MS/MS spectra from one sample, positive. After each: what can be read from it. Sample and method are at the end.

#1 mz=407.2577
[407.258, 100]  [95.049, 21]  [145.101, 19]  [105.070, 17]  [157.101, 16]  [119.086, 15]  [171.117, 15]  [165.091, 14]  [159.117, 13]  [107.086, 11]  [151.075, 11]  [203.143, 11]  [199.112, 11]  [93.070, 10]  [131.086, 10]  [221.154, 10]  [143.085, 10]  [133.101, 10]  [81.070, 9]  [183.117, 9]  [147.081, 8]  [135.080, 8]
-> Best ion formula, uncertain: C27H35O3+. Confidence 0.84. Observed at 8.2 min.
Assigned peaks: 81.070 C6H9+ | 93.070 C7H9+ | 95.049 C6H7O+ | 105.070 C8H9+ | 107.086 C8H11+ | 119.086 C9H11+ | 131.086 C10H11+ | 135.080 C9H11O+ | 143.085 C11H11+ | 147.081 C10H11O+ | 151.075 C9H11O2+ | 157.101 C12H13+ | 159.117 C12H15+ | 165.091 C10H13O2+ | 171.117 C13H15+ | 183.117 C14H15+ | 199.112 C14H15O+ | 203.143 C14H19O+ | 221.154 C14H21O2+ | 407.258 precursor

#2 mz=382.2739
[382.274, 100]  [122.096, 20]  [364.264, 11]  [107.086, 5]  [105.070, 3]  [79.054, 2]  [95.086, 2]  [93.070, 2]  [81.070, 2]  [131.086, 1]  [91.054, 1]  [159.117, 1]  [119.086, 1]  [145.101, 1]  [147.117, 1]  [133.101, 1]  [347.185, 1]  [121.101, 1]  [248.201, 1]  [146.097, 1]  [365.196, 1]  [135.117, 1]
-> Composition C25H36NO2+; not identified further. Confidence 0.99. Observed at 8.1 min.
Assigned peaks: 79.054 C6H7+ | 81.070 C6H9+ | 91.054 C7H7+ | 93.070 C7H9+ | 95.086 C7H11+ | 105.070 C8H9+ | 107.086 C8H11+ | 119.086 C9H11+ | 121.101 C9H13+ | 122.096 C8H12N+ | 131.086 C10H11+ | 146.097 C10H12N+ | 147.117 C11H15+ | 159.117 C12H15+ | 248.201 C16H26NO+ | 364.264 C25H34NO+ (loss of H2O) | 382.274 precursor

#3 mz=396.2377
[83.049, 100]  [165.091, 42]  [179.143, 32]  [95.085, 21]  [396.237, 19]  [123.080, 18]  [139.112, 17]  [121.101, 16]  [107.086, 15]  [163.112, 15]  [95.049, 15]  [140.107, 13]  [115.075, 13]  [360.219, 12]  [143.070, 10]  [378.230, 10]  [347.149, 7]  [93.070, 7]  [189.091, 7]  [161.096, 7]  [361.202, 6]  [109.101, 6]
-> Composition C21H34NO6+; not identified further. Confidence 1.00. Observed at 8.1 min.
Assigned peaks: 83.049 C5H7O+ | 93.070 C7H9+ | 95.049 C6H7O+ | 95.085 C7H11+ | 107.086 C8H11+ | 109.101 C8H13+ | 115.075 C6H11O2+ | 121.101 C9H13+ | 123.080 C8H11O+ | 139.112 C9H15O+ | 140.107 C8H14NO+ | 143.070 C7H11O3+ | 161.096 C11H13O+ | 163.112 C11H15O+ | 165.091 C10H13O2+ | 179.143 C12H19O+ | 189.091 C12H13O2+ | 396.237 precursor

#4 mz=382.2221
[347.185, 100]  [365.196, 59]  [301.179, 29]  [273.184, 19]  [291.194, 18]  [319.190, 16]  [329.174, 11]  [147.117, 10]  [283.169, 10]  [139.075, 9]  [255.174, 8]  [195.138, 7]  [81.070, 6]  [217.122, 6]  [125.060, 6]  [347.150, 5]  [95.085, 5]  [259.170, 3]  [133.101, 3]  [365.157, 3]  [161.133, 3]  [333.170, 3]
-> Ion C20H32NO6+, likely [M+NH4]+ of C20H28O6; structure open. Confidence 0.99. Observed at 8.1 min.
Assigned peaks: 81.070 C6H9+ | 95.085 C7H11+ | 125.060 C7H9O2+ | 139.075 C8H11O2+ | 147.117 C11H15+ | 195.138 C12H19O2+ | 217.122 C14H17O2+ | 255.174 C18H23O+ | 283.169 C19H23O2+ (loss of CH9NO4) | 291.194 C18H27O3+ (loss of C2H5NO3) | 301.179 C19H25O3+ (loss of CH7NO3) | 319.190 C19H27O4+ (loss of CH5NO2) | 329.174 C20H25O4+ (loss of 2 H2O + NH3) | 347.185 C20H27O5+ (loss of H2O + NH3) | 365.196 C20H29O6+ (loss of NH3)

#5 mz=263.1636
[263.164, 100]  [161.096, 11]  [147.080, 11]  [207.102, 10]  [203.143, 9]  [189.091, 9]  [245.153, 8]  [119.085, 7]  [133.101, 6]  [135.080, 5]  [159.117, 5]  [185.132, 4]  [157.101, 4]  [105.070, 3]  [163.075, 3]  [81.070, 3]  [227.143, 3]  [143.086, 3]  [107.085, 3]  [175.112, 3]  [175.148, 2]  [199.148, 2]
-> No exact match. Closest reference: artemisinin, CC1CCC2C(C)C(=O)OC3OC4(C)CCC1C32OO4 ([M+H-H2O]+ 265.1434), shifted by -1.9793 (+CH2 -O). That gives C16H23O3+. Treat the relationship as a lead only. Observed at 7.5 min.
Assigned peaks: 81.070 C6H9+ | 105.070 C8H9+ | 107.085 C8H11+ | 119.085 C9H11+ | 135.080 C9H11O+ | 143.086 C11H11+ | 147.080 C10H11O+ | 157.101 C12H13+ | 159.117 C12H15+ | 161.096 C11H13O+ | 175.112 C12H15O+ (loss of C4H8O2) | 175.148 C13H19+ (loss of C3H4O3) | 185.132 C14H17+ (loss of C2H6O3) | 189.091 C12H13O2+ (loss of C4H10O) | 199.148 C15H19+ (loss of CH2O2 + H2O) | 203.143 C14H19O+ (loss of C2H4O2) | 207.102 C12H15O3+ (loss of C4H8) | 227.143 C16H19O+ (loss of 2 H2O) | 245.153 C16H21O2+ (loss of H2O) | 263.164 precursor

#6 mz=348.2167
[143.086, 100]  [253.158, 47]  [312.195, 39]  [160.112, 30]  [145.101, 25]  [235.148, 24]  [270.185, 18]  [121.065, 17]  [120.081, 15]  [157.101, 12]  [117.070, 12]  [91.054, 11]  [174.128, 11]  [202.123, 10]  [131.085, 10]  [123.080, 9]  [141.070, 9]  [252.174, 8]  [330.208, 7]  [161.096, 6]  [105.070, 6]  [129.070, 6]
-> Composition C20H30NO4+; not identified further. Confidence 1.00. Observed at 7.1 min.
Assigned peaks: 91.054 C7H7+ | 105.070 C8H9+ | 117.070 C9H9+ | 120.081 C8H10N+ | 121.065 C8H9O+ | 123.080 C8H11O+ | 129.070 C10H9+ | 131.085 C10H11+ | 141.070 C11H9+ | 143.086 C11H11+ | 157.101 C12H13+ | 160.112 C11H14N+ | 161.096 C11H13O+ | 174.128 C12H16N+ | 202.123 C13H16NO+ | 235.148 C18H19+ | 252.174 C18H22N+ (loss of C2H8O4) | 253.158 C18H21O+ (loss of C2H9NO3) | 270.185 C18H24NO+ (loss of C2H6O3) | 312.195 C20H26NO2+ (loss of 2 H2O)

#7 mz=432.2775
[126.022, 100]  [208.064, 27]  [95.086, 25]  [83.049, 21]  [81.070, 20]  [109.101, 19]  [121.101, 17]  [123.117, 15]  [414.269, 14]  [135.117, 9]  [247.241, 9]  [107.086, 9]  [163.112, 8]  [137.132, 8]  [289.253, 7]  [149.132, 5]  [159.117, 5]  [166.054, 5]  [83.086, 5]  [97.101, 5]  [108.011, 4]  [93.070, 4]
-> Level 3: related to FA 20:3 amide of taurine, with +H2O (+18.0106 Da). That gives C22H42NO5S+. The scaffold is a hypothesis. Observed at 7.8 min.
Assigned peaks: 81.070 C6H9+ | 93.070 C7H9+ | 95.086 C7H11+ | 107.086 C8H11+ | 108.011 C2H6NO2S+ | 109.101 C8H13+ | 121.101 C9H13+ | 123.117 C9H15+ | 126.022 C2H8NO3S+ | 135.117 C10H15+ | 137.132 C10H17+ | 149.132 C11H17+ | 159.117 C12H15+ | 163.112 C11H15O+ | 208.064 C7H14NO4S+ | 289.253 C20H33O+

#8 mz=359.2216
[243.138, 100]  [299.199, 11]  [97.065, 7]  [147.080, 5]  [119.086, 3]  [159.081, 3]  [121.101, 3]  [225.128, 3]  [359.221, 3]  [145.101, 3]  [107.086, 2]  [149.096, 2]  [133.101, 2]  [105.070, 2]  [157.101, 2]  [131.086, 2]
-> Composition C22H31O4+; not identified further. Confidence 0.99. Observed at 8.1 min.
Assigned peaks: 97.065 C6H9O+ | 147.080 C10H11O+ | 243.138 C16H19O2+ | 359.221 precursor

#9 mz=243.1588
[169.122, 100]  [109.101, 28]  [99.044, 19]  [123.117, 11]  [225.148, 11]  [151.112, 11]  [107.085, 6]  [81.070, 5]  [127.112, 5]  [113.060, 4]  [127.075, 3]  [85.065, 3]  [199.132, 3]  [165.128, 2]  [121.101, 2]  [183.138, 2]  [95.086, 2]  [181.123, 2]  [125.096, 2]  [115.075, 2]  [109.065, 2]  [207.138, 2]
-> Ion C13H23O4+, likely [M+H]+ of C13H22O4; structure open. Confidence 0.89. Observed at 7.6 min.
Assigned peaks: 81.070 C6H9+ | 99.044 C5H7O2+ | 107.085 C8H11+ | 109.101 C8H13+ | 123.117 C9H15+ | 127.112 C8H15O+ | 151.112 C10H15O+ (loss of C3H8O3) | 169.122 C10H17O2+ (loss of C3H6O2) | 225.148 C13H21O3+ (loss of H2O)

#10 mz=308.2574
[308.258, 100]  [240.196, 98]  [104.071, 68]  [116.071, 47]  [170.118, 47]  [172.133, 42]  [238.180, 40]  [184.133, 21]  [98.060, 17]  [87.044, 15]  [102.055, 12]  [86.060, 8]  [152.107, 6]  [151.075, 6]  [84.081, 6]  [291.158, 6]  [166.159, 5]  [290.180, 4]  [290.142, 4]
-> Composition C19H34NO2+; not identified further. Confidence 1.00. Observed at 7.0 min.
Assigned peaks: 84.081 C5H10N+ | 86.060 C4H8NO+ | 87.044 C4H7O2+ | 98.060 C5H8NO+ | 102.055 C4H8NO2+ | 104.071 C4H10NO2+ | 116.071 C5H10NO2+ | 151.075 C9H11O2+ | 152.107 C9H14NO+ | 166.159 C11H20N+ | 170.118 C9H16NO2+ | 172.133 C9H18NO2+ | 184.133 C10H18NO2+ | 238.180 C14H24NO2+ (loss of C5H10) | 240.196 C14H26NO2+ (loss of C5H8) | 308.258 precursor

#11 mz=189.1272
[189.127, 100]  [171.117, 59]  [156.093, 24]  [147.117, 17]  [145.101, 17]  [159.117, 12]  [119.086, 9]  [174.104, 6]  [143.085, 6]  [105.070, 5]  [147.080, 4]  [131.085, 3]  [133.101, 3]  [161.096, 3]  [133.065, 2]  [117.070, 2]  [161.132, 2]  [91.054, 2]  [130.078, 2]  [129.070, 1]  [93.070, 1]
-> Composition C13H17O+; not identified further. Confidence 1.00. Observed at 7.2 min.
Assigned peaks: 105.070 C8H9+ (loss of C5H8O) | 119.086 C9H11+ (loss of C4H6O) | 131.085 C10H11+ (loss of C3H6O) | 133.065 C9H9O+ (loss of C4H8) | 143.085 C11H11+ (loss of C2H6O) | 147.080 C10H11O+ (loss of C3H6) | 147.117 C11H15+ (loss of C2H2O) | 156.093 C12H12+• | 159.117 C12H15+ (loss of CH2O) | 161.096 C11H13O+ (loss of C2H4) | 171.117 C13H15+ (loss of H2O) | 174.104 C12H14O+• | 189.127 precursor

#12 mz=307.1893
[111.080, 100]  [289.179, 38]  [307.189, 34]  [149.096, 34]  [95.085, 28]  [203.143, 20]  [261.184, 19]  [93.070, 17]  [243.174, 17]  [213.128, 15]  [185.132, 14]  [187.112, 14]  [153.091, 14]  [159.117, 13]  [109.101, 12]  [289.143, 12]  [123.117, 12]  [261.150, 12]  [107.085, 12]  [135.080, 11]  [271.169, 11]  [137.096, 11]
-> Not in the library, but it fragments like 6,7-bis(hydroxymethyl)-4,9a-dimethyl-2,7,8,9-tetrahydro-1H-benzo[7]annulen-3-one (CC1=C2C=C(CO)C(CO)CCC2(C)CCC1=O) offset by +56.0262 = +C3H4O. That gives C18H26O4 ([M+H]+). The scaffold is a hypothesis. Observed at 7.5 min.
Assigned peaks: 93.070 C7H9+ | 95.085 C7H11+ | 107.085 C8H11+ | 109.101 C8H13+ | 111.080 C7H11O+ | 135.080 C9H11O+ | 137.096 C9H13O+ | 149.096 C10H13O+ | 153.091 C9H13O2+ | 159.117 C12H15+ | 185.132 C14H17+ | 187.112 C13H15O+ | 203.143 C14H19O+ | 213.128 C15H17O+ (loss of C3H10O3) | 243.174 C17H23O+ (loss of CH2O2 + H2O) | 261.184 C17H25O2+ (loss of CH2O2) | 271.169 C18H23O2+ (loss of 2 H2O) | 289.179 C18H25O3+ (loss of H2O) | 307.189 precursor

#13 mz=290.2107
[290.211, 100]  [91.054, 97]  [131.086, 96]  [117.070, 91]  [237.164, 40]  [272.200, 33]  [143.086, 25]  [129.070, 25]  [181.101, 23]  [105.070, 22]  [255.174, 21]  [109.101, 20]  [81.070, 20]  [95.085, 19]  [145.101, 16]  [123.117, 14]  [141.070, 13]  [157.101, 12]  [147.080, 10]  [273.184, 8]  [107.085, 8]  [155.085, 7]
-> Composition C18H28NO2+; not identified further. Confidence 0.99. Observed at 6.9 min.
Assigned peaks: 81.070 C6H9+ | 91.054 C7H7+ | 95.085 C7H11+ | 105.070 C8H9+ | 107.085 C8H11+ | 109.101 C8H13+ | 117.070 C9H9+ | 123.117 C9H15+ | 129.070 C10H9+ | 131.086 C10H11+ | 141.070 C11H9+ | 143.086 C11H11+ | 147.080 C10H11O+ | 155.085 C12H11+ | 157.101 C12H13+ | 237.164 C18H21+ (loss of 2 H2O + NH3) | 255.174 C18H23O+ (loss of H2O + NH3) | 272.200 C18H26NO+ (loss of H2O) | 273.184 C18H25O2+ (loss of NH3) | 290.211 precursor

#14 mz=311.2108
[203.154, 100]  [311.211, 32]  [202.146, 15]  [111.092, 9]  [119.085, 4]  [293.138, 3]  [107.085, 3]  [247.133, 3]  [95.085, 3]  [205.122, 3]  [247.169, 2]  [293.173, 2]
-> Composition C20H27N2O+; not identified further. Confidence 0.94. Observed at 7.2 min.
Assigned peaks: 111.092 C6H11N2+ | 119.085 C9H11+ | 202.146 C13H18N2+• | 203.154 C13H19N2+ | 311.211 precursor

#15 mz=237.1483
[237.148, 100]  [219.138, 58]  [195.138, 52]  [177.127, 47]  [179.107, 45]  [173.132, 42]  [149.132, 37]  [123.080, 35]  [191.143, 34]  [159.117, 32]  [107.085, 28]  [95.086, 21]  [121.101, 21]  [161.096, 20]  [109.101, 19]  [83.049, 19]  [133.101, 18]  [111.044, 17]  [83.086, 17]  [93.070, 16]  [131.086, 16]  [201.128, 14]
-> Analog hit: Dihydroartemisinin | CC1CCC2C(C)C(O)OC3OC4(C)CCC1C32OO4 | [M+H-2H2O]+ | delta -12.0000 | -C. That gives C14H21O3+. The link is tentative. Observed at 8.2 min.
Assigned peaks: 83.049 C5H7O+ | 83.086 C6H11+ | 93.070 C7H9+ | 95.086 C7H11+ | 107.085 C8H11+ | 109.101 C8H13+ | 121.101 C9H13+ | 123.080 C8H11O+ | 131.086 C10H11+ | 149.132 C11H17+ (loss of C3H4O3) | 159.117 C12H15+ (loss of C2H6O3) | 161.096 C11H13O+ (loss of C3H8O2) | 173.132 C13H17+ (loss of CH2O2 + H2O) | 177.127 C12H17O+ (loss of C2H4O2) | 179.107 C11H15O2+ (loss of C3H6O) | 191.143 C13H19O+ (loss of CH2O2) | 201.128 C14H17O+ (loss of 2 H2O) | 219.138 C14H19O2+ (loss of H2O) | 237.148 precursor

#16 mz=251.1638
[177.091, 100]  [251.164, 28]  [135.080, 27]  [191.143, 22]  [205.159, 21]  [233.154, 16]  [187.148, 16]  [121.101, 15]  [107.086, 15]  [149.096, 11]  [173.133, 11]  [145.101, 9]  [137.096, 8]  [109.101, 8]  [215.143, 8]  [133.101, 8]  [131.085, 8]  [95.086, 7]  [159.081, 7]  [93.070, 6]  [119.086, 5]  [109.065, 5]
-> Ion C15H23O3+, likely [M+H]+ of C15H22O3; structure open. Confidence 0.93. Observed at 7.7 min.
Assigned peaks: 93.070 C7H9+ | 95.086 C7H11+ | 107.086 C8H11+ | 109.065 C7H9O+ | 109.101 C8H13+ | 119.086 C9H11+ | 121.101 C9H13+ | 131.085 C10H11+ | 135.080 C9H11O+ | 137.096 C9H13O+ | 149.096 C10H13O+ | 173.133 C13H17+ (loss of C2H6O3) | 177.091 C11H13O2+ (loss of C4H10O) | 187.148 C14H19+ (loss of CH2O2 + H2O) | 191.143 C13H19O+ (loss of C2H4O2) | 205.159 C14H21O+ (loss of CH2O2) | 215.143 C15H19O+ (loss of 2 H2O) | 233.154 C15H21O2+ (loss of H2O) | 251.164 precursor

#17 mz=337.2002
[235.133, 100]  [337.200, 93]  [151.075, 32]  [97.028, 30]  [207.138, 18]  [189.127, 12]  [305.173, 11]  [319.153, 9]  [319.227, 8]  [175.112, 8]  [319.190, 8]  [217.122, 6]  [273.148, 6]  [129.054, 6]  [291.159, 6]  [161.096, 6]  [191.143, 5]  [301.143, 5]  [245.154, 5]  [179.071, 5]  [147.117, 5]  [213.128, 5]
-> Composition C19H29O5+; not identified further. Confidence 1.00. Observed at 7.4 min.
Assigned peaks: 97.028 C5H5O2+ | 129.054 C6H9O3+ | 147.117 C11H15+ | 151.075 C9H11O2+ | 161.096 C11H13O+ | 175.112 C12H15O+ | 179.071 C10H11O3+ | 189.127 C13H17O+ | 191.143 C13H19O+ | 207.138 C13H19O2+ | 217.122 C14H17O2+ | 235.133 C14H19O3+ | 245.154 C16H21O2+ (loss of C3H8O3) | 273.148 C17H21O3+ (loss of C2H8O2) | 291.159 C17H23O4+ (loss of C2H6O) | 319.190 C19H27O4+ (loss of H2O) | 337.200 precursor

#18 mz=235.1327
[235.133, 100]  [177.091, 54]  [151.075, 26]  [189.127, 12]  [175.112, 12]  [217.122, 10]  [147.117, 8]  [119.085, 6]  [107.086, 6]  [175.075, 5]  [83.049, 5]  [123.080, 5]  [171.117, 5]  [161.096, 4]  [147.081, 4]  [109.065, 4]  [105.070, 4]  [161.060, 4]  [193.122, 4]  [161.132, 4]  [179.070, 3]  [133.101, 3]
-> Ion C14H19O3+, likely [M+H]+ of C14H18O3; structure open. Confidence 0.76. Observed at 7.1 min.
Assigned peaks: 83.049 C5H7O+ | 105.070 C8H9+ | 107.086 C8H11+ | 109.065 C7H9O+ | 119.085 C9H11+ | 123.080 C8H11O+ | 147.081 C10H11O+ (loss of C4H8O2) | 147.117 C11H15+ (loss of C3H4O3) | 151.075 C9H11O2+ (loss of C5H8O) | 161.060 C10H9O2+ (loss of C4H10O) | 161.096 C11H13O+ (loss of C3H6O2) | 161.132 C12H17+ (loss of C2H2O3) | 171.117 C13H15+ (loss of CH2O2 + H2O) | 175.075 C11H11O2+ (loss of C3H8O) | 175.112 C12H15O+ (loss of C2H4O2) | 177.091 C11H13O2+ (loss of C3H6O) | 179.070 C10H11O3+ (loss of C4H8) | 189.127 C13H17O+ (loss of CH2O2) | 193.122 C12H17O2+ (loss of C2H2O) | 217.122 C14H17O2+ (loss of H2O) | 235.133 precursor

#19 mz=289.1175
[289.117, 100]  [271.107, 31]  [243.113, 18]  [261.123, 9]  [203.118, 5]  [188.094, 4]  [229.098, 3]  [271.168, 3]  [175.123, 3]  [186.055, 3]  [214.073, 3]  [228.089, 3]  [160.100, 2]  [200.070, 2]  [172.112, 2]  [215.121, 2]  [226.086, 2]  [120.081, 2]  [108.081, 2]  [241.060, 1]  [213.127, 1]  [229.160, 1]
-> Ion C15H17N2O4+, likely [M+H]+ of C15H16N2O4; structure open. Confidence 0.98. Observed at 7.6 min.
Assigned peaks: 108.081 C7H10N+ | 120.081 C8H10N+ | 172.112 C12H14N+ | 175.123 C11H15N2+ | 186.055 C11H8NO2+ | 188.094 C11H12N2O+• | 200.070 C12H10NO2+ (loss of C3H7NO2) | 203.118 C12H15N2O+ (loss of C3H2O3) | 226.086 C14H12NO2+ (loss of CH5NO2) | 229.098 C13H13N2O2+ (loss of C2H4O2) | 241.060 C13H9N2O3+ (loss of C2H8O) | 243.113 C14H15N2O2+ (loss of CH2O2) | 261.123 C14H17N2O3+ (loss of CO) | 271.107 C15H15N2O3+ (loss of H2O) | 289.117 precursor

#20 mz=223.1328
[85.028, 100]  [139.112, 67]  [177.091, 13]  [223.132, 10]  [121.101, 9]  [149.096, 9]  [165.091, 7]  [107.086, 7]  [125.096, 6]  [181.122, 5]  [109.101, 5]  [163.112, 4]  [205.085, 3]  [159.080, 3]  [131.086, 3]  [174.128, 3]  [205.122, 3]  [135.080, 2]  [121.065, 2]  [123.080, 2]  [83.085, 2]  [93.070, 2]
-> Composition C13H19O3+; not identified further. Confidence 1.00. Observed at 7.9 min.
Assigned peaks: 85.028 C4H5O2+ | 107.086 C8H11+ | 109.101 C8H13+ | 121.101 C9H13+ | 125.096 C8H13O+ (loss of C5H6O2) | 139.112 C9H15O+ (loss of C4H4O2) | 149.096 C10H13O+ (loss of C3H6O2) | 163.112 C11H15O+ (loss of C2H4O2) | 165.091 C10H13O2+ (loss of C3H6O) | 177.091 C11H13O2+ (loss of C2H6O) | 181.122 C11H17O2+ (loss of C2H2O) | 223.132 precursor

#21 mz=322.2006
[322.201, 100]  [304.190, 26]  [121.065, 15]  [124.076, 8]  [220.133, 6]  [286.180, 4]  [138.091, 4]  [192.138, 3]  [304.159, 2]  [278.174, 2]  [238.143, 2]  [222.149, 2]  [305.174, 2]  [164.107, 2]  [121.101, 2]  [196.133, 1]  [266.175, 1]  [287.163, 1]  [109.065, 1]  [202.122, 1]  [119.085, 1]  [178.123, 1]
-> Composition C18H28NO4+; not identified further. Confidence 1.00. Observed at 7.0 min.
Assigned peaks: 109.065 C7H9O+ | 119.085 C9H11+ | 121.065 C8H9O+ | 121.101 C9H13+ | 124.076 C7H10NO+ | 138.091 C8H12NO+ | 164.107 C10H14NO+ | 178.123 C11H16NO+ | 192.138 C12H18NO+ | 196.133 C11H18NO2+ | 202.122 C13H16NO+ | 220.133 C13H18NO2+ | 222.149 C13H20NO2+ | 238.143 C13H20NO3+ (loss of C5H8O) | 266.175 C15H24NO3+ (loss of C3H4O) | 278.174 C16H24NO3+ (loss of C2H4O) | 286.180 C18H24NO2+ (loss of 2 H2O) | 304.190 C18H26NO3+ (loss of H2O) | 305.174 C18H25O4+ (loss of NH3) | 322.201 precursor

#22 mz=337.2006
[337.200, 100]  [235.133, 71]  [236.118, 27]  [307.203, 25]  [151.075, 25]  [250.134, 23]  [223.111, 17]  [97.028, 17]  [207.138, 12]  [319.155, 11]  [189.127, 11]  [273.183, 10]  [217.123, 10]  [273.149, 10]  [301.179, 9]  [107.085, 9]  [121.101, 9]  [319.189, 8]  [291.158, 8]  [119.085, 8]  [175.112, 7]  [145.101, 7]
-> Composition C19H29O5+; not identified further. Confidence 1.00. Observed at 7.8 min.
Assigned peaks: 97.028 C5H5O2+ | 107.085 C8H11+ | 119.085 C9H11+ | 121.101 C9H13+ | 151.075 C9H11O2+ | 175.112 C12H15O+ | 189.127 C13H17O+ | 207.138 C13H19O2+ | 217.123 C14H17O2+ | 223.111 C16H15O+ | 235.133 C14H19O3+ | 273.149 C17H21O3+ (loss of C2H8O2) | 291.158 C17H23O4+ (loss of C2H6O) | 337.200 precursor

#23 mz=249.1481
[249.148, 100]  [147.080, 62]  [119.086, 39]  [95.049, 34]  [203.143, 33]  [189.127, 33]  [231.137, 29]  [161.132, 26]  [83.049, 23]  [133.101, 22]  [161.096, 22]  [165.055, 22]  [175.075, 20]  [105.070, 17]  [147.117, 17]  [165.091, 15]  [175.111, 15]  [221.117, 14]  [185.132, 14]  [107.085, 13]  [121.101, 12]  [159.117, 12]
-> Ion C15H21O3+, likely [M+H]+ of C15H20O3; structure open. Confidence 0.79. Observed at 7.6 min.
Assigned peaks: 83.049 C5H7O+ | 95.049 C6H7O+ | 105.070 C8H9+ | 107.085 C8H11+ | 119.086 C9H11+ | 121.101 C9H13+ | 147.080 C10H11O+ | 147.117 C11H15+ | 159.117 C12H15+ (loss of C3H6O3) | 161.096 C11H13O+ (loss of C4H8O2) | 161.132 C12H17+ (loss of C3H4O3) | 165.055 C9H9O3+ (loss of C6H12) | 165.091 C10H13O2+ (loss of C5H8O) | 175.075 C11H11O2+ (loss of C4H10O) | 175.111 C12H15O+ (loss of C3H6O2) | 185.132 C14H17+ (loss of CH2O2 + H2O) | 189.127 C13H17O+ (loss of C2H4O2) | 203.143 C14H19O+ (loss of CH2O2) | 221.117 C13H17O3+ (loss of C2H4) | 231.137 C15H19O2+ (loss of H2O) | 249.148 precursor

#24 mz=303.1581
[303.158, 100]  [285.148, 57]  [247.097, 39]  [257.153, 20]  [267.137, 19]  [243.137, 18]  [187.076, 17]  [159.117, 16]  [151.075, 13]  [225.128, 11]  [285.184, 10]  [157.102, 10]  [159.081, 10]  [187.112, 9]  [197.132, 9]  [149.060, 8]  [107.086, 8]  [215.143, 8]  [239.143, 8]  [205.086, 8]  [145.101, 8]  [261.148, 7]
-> Composition C18H23O4+; not identified further. Confidence 1.00. Observed at 7.6 min.
Assigned peaks: 107.086 C8H11+ | 149.060 C9H9O2+ | 151.075 C9H11O2+ | 157.102 C12H13+ | 159.081 C11H11O+ | 159.117 C12H15+ | 187.076 C12H11O2+ | 187.112 C13H15O+ | 197.132 C15H17+ | 205.086 C12H13O3+ (loss of C6H10O) | 215.143 C15H19O+ (loss of C3H4O3) | 225.128 C16H17O+ (loss of C2H6O3) | 239.143 C17H19O+ (loss of CH2O2 + H2O) | 243.137 C16H19O2+ (loss of C2H4O2) | 247.097 C14H15O4+ (loss of C4H8) | 257.153 C17H21O2+ (loss of CH2O2) | 261.148 C16H21O3+ (loss of C2H2O) | 267.137 C18H19O2+ (loss of 2 H2O) | 285.148 C18H21O3+ (loss of H2O) | 303.158 precursor

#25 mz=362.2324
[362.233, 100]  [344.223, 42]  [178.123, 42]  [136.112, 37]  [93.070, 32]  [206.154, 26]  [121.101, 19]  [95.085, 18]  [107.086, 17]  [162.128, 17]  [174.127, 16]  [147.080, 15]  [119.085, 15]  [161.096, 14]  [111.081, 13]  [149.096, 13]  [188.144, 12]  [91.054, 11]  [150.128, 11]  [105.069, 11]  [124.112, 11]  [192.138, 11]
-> Ion C21H32NO4+, likely [M+H]+ of C21H31NO4; structure open. Confidence 0.83. Observed at 6.9 min.
Assigned peaks: 91.054 C7H7+ | 93.070 C7H9+ | 95.085 C7H11+ | 105.069 C8H9+ | 107.086 C8H11+ | 111.081 C7H11O+ | 119.085 C9H11+ | 121.101 C9H13+ | 124.112 C8H14N+ | 136.112 C9H14N+ | 147.080 C10H11O+ | 149.096 C10H13O+ | 150.128 C10H16N+ | 161.096 C11H13O+ | 162.128 C11H16N+ | 174.127 C12H16N+ | 178.123 C11H16NO+ | 188.144 C13H18N+ | 192.138 C12H18NO+ | 206.154 C13H20NO+ | 344.223 C21H30NO3+ (loss of H2O) | 362.233 precursor

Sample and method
Source given for the study: environmental samples
Acquired on: Q Exactive
Method: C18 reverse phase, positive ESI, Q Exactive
Material: seawater dissolved organic matter
Extract: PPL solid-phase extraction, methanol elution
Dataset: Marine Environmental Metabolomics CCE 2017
